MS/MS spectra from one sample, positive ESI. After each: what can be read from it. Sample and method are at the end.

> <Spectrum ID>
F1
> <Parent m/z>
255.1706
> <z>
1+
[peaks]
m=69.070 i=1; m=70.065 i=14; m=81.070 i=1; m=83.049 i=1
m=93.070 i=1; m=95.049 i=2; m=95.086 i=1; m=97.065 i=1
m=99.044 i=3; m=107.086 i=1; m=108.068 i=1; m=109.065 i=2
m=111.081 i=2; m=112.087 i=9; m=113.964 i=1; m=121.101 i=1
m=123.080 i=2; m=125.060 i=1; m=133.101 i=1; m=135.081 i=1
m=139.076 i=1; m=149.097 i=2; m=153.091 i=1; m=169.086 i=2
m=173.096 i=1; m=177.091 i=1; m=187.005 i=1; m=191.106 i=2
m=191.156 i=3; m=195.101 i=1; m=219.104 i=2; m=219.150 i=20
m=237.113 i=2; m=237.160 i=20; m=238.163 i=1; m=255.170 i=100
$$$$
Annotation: Main product ions: 237.160 C13H21N2O2+, 219.150 C13H19N2O+, 111.081 C7H11O+, 109.065 C7H9O+, 99.044 C5H7O2+, 70.065 C4H8N+. Composition C13H23N2O3+; not identified further. (p = 0.96). Eluted at 110 s.

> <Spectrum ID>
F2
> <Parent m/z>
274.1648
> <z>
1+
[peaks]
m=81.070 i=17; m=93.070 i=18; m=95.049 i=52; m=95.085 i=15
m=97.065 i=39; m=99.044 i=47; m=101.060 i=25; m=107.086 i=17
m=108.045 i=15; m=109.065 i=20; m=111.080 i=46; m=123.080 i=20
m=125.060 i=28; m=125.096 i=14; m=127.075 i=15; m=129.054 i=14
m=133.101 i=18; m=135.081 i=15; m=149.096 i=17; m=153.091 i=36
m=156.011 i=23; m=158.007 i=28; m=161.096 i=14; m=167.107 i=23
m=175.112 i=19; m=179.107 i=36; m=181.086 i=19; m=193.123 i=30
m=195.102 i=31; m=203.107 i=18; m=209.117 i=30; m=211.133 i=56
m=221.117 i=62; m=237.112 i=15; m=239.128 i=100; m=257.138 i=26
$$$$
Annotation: Main product ions: 239.128 C13H19O4+, 221.117 C13H17O3+, 211.133 C12H19O3+, 111.080 C7H11O+, 99.044 C5H7O2+, 95.049 C6H7O+. Composition C13H24NO5+; not identified further. (p = 1.00). Eluted at 132 s.

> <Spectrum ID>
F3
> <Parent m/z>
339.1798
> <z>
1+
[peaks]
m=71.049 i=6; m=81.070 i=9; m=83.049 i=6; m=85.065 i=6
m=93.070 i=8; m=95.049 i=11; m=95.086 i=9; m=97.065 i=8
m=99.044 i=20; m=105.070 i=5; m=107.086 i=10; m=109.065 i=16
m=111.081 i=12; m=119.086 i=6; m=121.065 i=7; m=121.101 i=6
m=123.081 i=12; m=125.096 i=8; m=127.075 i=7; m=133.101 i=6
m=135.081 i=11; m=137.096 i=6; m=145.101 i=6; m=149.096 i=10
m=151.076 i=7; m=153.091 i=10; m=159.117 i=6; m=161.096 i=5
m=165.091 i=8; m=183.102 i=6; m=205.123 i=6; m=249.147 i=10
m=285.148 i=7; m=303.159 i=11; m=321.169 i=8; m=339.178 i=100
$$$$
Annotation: Unknown. Eluted at 164 s.

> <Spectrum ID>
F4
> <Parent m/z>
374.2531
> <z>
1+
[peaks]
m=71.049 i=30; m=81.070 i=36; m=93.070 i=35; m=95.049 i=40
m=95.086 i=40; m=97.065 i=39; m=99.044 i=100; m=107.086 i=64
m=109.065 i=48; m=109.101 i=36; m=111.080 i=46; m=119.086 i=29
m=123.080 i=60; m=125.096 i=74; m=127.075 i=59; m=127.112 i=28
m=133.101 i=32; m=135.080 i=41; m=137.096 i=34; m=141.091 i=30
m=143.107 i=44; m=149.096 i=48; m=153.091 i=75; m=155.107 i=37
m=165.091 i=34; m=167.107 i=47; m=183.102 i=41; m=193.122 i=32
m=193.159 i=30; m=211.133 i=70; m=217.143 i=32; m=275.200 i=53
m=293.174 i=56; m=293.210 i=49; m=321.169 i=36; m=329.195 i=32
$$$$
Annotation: Fragment formulas: 153.091 C9H13O2+, 99.044 C5H7O2+. Ion C19H36NO6+, likely [M+NH4]+ of C19H32O6; structure open. (p = 0.94). Eluted at 177 s.

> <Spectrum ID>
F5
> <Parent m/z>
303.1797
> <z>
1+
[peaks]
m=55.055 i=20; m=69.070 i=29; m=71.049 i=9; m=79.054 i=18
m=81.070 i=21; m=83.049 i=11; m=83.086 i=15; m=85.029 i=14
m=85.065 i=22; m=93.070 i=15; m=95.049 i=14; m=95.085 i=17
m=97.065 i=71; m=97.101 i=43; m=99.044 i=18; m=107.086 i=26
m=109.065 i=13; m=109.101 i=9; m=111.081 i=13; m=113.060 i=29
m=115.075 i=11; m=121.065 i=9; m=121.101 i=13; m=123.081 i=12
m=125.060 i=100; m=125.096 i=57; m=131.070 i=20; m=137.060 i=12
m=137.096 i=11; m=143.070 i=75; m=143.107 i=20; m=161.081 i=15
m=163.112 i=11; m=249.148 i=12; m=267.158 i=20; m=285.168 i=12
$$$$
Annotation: Composition C15H27O6+; not identified further. (p = 0.99). Eluted at 179 s.

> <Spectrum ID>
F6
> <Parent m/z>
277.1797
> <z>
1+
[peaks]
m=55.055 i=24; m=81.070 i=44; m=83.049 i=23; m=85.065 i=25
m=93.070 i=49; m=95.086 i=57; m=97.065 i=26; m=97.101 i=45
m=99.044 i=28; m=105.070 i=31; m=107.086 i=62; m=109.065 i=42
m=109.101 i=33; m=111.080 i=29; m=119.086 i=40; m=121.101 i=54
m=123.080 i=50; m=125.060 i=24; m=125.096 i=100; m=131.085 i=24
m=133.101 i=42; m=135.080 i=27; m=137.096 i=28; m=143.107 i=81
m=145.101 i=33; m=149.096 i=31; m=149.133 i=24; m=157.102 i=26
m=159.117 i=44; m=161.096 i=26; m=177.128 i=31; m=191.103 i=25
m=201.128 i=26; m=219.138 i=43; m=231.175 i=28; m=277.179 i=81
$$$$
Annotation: Main product ions: 107.086 C8H11+, 95.086 C7H11+, 93.070 C7H9+. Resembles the [M+H-H2O]+ spectrum of FA 18:3;O2 (m/z 293.2111); the precursor differs by -CH4. That gives C17H25O3+. The scaffold is a hypothesis. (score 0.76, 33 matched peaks). Eluted at 193 s.

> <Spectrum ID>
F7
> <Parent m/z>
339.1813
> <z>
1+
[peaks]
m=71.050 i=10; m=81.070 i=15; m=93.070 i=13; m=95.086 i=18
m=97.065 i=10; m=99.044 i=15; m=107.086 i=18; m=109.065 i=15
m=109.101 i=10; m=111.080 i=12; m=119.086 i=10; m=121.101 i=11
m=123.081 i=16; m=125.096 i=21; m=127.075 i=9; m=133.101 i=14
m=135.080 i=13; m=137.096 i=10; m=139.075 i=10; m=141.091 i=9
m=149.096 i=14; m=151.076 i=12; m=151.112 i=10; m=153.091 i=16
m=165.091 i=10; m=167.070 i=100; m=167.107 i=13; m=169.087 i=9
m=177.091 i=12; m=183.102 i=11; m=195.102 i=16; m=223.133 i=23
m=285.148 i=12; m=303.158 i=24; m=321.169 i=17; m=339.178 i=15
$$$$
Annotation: Composition C18H27O6+; not identified further. (p = 0.98). Eluted at 219 s.

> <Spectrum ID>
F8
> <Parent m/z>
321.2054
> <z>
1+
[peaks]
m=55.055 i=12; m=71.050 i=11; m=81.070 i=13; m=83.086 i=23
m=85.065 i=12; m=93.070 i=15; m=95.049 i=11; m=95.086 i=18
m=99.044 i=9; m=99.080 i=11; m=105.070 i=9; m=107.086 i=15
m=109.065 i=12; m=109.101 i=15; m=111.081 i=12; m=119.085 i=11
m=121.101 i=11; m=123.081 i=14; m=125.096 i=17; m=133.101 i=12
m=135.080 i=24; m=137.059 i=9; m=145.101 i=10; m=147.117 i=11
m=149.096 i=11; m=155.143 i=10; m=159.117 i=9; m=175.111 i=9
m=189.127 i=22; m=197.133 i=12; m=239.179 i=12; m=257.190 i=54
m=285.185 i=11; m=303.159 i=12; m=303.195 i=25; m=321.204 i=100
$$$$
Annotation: No confident match or formula. Eluted at 251 s.

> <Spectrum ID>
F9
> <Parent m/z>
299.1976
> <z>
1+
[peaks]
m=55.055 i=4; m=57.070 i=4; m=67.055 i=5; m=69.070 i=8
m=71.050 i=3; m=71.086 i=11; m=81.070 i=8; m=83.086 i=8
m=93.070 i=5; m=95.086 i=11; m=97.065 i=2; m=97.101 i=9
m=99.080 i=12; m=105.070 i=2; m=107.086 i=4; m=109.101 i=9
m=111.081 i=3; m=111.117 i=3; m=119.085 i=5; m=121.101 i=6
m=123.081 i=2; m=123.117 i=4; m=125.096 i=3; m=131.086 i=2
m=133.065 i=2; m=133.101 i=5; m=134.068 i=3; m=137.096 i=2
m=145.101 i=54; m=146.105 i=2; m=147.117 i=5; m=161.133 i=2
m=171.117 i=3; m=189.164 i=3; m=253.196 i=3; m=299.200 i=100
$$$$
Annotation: Composition C18H28NaO2+; not identified further. This ion alone may not settle the call. (p = 0.91). Eluted at 276 s.

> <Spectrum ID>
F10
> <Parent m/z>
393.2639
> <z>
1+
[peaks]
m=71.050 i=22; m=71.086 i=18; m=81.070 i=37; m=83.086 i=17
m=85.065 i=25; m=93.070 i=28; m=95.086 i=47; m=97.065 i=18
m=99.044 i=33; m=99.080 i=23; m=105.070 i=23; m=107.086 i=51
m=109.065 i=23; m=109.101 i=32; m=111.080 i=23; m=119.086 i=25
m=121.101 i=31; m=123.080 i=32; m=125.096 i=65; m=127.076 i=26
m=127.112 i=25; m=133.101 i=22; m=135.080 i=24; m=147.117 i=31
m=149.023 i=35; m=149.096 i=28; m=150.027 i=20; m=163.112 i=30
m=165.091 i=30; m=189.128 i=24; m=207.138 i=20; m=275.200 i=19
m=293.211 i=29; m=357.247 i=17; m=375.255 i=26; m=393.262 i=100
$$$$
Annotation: Assigned ions: 107.086 C8H11+, 95.086 C7H11+, 81.070 C6H9+. Tentative composition C23H37O5+. (p = 0.74). Eluted at 279 s.

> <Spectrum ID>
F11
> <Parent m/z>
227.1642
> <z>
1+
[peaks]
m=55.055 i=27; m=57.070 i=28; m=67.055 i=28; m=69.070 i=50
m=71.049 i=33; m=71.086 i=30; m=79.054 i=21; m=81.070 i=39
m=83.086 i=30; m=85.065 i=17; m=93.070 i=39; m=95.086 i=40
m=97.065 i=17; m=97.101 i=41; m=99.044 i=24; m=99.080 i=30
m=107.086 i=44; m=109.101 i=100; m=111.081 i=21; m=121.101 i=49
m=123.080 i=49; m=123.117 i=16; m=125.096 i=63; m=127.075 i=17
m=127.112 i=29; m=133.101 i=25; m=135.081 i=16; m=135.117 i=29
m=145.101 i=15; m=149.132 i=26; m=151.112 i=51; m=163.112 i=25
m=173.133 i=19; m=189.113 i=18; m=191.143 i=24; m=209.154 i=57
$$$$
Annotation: Fragment formulas: 209.154 C13H21O2+, 151.112 C10H15O+, 109.101 C8H13+, 107.086 C8H11+, 97.101 C7H13+, 69.070 C5H9+. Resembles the [M+H-H2O]+ spectrum of 12-Hydroxy lauric acid (O=C(O)CCCCCCCCCCCO, m/z 199.1693); the precursor differs by +CO. Ion formula C13H23O3+. The formula is firmer than the structure. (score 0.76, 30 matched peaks). Eluted at 279 s.

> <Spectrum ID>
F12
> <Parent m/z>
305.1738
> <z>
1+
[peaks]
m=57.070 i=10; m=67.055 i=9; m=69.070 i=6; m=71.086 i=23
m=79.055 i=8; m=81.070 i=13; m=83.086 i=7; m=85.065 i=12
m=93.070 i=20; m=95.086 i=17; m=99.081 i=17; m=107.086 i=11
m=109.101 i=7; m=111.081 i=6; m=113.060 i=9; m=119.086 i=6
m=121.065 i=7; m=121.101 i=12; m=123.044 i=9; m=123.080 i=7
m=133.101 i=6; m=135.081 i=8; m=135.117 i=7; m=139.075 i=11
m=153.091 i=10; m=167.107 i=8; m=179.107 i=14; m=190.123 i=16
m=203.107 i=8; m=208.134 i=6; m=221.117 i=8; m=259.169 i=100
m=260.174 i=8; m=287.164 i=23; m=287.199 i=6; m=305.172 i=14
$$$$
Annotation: Assigned ions: 287.164 C18H23O3+, 259.169 C17H23O2+, 93.070 C7H9+, 71.086 C5H11+. Tentative composition C18H25O4+. (p = 0.56). Eluted at 294 s.

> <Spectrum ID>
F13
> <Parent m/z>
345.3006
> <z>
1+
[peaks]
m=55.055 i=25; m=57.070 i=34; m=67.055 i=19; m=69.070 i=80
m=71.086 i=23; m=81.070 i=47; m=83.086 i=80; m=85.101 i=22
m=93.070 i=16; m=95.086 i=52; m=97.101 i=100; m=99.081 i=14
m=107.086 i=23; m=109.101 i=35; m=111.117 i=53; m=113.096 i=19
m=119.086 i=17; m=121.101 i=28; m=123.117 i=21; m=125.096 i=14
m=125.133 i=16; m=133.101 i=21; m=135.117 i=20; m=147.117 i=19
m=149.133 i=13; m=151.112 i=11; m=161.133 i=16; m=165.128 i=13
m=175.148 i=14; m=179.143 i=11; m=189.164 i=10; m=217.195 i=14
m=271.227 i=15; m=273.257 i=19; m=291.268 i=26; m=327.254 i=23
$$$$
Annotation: Assigned ions: 97.101 C7H13+, 83.086 C6H11+, 69.070 C5H9+. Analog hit: Methyl 12-hydroxyoctadecanoate | CCCCCCC(O)CCCCCCCCCCC(=O)OC | [M+H]+ | delta +30.0106 | +CH2O. Likely C20H40O4, observed as [M+H]+. The formula is firmer than the structure. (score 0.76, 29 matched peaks). Eluted at 303 s.

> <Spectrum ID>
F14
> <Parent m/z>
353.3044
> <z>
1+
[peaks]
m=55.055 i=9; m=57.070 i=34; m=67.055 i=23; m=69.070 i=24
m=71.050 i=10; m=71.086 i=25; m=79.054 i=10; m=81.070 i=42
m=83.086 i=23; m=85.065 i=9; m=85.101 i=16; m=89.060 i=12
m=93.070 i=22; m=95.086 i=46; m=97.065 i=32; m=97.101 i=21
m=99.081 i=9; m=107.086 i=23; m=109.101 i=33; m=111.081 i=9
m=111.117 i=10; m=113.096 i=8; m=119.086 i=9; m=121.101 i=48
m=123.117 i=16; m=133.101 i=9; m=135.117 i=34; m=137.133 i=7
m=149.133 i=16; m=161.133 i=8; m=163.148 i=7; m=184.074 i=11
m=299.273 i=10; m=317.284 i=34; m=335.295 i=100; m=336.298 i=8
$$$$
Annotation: Main product ions: 335.295 C22H39O2+, 317.284 C22H37O+, 135.117 C10H15+, 95.086 C7H11+, 81.070 C6H9+, 57.070 C4H9+. Composition C22H41O3+; not identified further. (p = 0.99). Eluted at 339 s.

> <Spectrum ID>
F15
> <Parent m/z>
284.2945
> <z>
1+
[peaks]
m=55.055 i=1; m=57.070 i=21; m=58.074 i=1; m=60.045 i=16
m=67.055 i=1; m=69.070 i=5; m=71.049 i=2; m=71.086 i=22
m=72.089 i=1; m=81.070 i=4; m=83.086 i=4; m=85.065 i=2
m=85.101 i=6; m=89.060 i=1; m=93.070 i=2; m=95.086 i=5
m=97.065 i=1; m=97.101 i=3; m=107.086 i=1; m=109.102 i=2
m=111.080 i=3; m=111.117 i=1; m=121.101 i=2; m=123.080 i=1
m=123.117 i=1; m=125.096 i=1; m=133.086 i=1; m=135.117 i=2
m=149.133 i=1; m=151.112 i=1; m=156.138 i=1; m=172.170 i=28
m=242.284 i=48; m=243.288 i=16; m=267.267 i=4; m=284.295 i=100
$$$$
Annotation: Fragment formulas: 242.284 C16H36N+, 172.170 C10H22NO+. Ion C18H38NO+, likely [M+H]+ of C18H37NO; structure open. (p = 0.95). Eluted at 344 s.

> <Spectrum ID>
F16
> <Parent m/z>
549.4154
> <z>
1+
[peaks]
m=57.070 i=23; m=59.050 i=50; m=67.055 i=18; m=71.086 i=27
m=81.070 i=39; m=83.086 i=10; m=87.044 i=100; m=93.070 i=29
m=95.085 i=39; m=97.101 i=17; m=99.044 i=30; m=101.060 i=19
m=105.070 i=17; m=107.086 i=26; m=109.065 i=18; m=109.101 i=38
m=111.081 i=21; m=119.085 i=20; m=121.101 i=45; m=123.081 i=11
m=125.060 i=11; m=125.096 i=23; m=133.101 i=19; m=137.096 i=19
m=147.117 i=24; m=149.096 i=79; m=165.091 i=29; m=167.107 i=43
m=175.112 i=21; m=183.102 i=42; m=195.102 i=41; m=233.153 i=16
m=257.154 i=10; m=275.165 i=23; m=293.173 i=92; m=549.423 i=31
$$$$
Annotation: Assigned ions: 293.173 C17H25O4+, 167.107 C10H15O2+, 87.044 C4H7O2+, 59.050 C3H7O+. Tentative composition C33H57O6+. (p = 0.81). Eluted at 366 s.

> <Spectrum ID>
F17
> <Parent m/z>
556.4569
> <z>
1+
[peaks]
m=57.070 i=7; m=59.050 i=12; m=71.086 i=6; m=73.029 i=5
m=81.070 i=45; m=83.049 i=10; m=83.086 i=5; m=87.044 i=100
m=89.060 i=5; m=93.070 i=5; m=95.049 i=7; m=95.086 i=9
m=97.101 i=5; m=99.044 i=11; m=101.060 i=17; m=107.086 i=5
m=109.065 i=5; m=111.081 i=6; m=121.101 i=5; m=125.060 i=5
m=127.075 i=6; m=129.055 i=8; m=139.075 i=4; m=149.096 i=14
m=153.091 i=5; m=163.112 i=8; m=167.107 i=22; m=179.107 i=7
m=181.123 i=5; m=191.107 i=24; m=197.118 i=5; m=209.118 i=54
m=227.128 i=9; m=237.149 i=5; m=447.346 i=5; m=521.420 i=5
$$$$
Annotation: Fragment formulas: 209.118 C12H17O3+, 191.107 C12H15O2+, 87.044 C4H7O2+, 81.070 C6H9+. Ion C32H62NO6+, likely [M+NH4]+ of C32H58O6; structure open. (p = 0.85). Eluted at 377 s.

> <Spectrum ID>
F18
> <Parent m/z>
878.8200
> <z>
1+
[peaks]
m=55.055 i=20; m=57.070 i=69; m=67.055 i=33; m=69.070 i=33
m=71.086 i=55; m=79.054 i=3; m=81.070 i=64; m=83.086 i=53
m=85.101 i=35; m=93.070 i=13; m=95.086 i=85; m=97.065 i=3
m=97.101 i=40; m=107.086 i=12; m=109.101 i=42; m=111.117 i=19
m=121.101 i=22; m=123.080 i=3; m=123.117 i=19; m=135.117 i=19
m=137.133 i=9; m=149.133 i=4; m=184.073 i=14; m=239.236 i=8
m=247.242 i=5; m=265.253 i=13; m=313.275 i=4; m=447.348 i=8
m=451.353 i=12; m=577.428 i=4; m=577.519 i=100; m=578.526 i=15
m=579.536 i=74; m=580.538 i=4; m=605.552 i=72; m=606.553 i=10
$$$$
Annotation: Assigned ions: 605.552 C39H73O4+, 579.536 C37H71O4+, 577.519 C37H69O4+, 95.086 C7H11+. [M+NH4]+ of TG 52:1, C55H104O6 (rule-based lipid annotation). Eluted at 381 s.

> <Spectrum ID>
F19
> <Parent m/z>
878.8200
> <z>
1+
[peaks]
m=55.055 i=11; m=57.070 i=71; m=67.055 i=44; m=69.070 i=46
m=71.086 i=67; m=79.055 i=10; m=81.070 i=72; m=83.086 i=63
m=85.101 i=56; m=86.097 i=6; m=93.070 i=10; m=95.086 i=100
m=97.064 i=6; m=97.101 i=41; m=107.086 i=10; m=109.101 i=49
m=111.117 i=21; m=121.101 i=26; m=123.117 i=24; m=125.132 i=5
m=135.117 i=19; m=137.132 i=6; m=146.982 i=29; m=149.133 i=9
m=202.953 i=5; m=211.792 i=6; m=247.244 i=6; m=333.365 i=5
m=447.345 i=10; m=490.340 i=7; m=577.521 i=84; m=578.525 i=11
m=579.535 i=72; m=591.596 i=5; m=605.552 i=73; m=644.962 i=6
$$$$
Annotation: Fragment formulas: 577.521 C37H69O4+, 95.086 C7H11+. Lipid: TG 52:1 (C55H104O6, [M+NH4]+). Eluted at 454 s.

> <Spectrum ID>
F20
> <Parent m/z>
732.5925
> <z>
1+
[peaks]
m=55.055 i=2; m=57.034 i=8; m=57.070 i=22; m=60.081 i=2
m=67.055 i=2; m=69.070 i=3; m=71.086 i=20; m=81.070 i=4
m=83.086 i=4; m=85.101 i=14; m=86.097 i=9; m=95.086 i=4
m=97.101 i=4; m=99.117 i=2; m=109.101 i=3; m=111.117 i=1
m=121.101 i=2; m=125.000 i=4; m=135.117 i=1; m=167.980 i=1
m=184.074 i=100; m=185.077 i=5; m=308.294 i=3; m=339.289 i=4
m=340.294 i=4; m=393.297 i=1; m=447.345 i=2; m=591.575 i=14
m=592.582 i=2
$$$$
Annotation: Composition C41H83NO7P+; not identified further. (p = 0.93). Eluted at 462 s.

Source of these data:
Source: Homo sapiens
MS platform: Q Exactive
Preparation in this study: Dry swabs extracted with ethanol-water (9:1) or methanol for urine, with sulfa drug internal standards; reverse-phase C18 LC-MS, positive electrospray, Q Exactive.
Sample: extract: ethanol-water (9:1); material: vagina; clinical group: healthy; method: C18 positive ESI, Q Exactive
Dataset: Amerindians UrbanizationGradient
Accession: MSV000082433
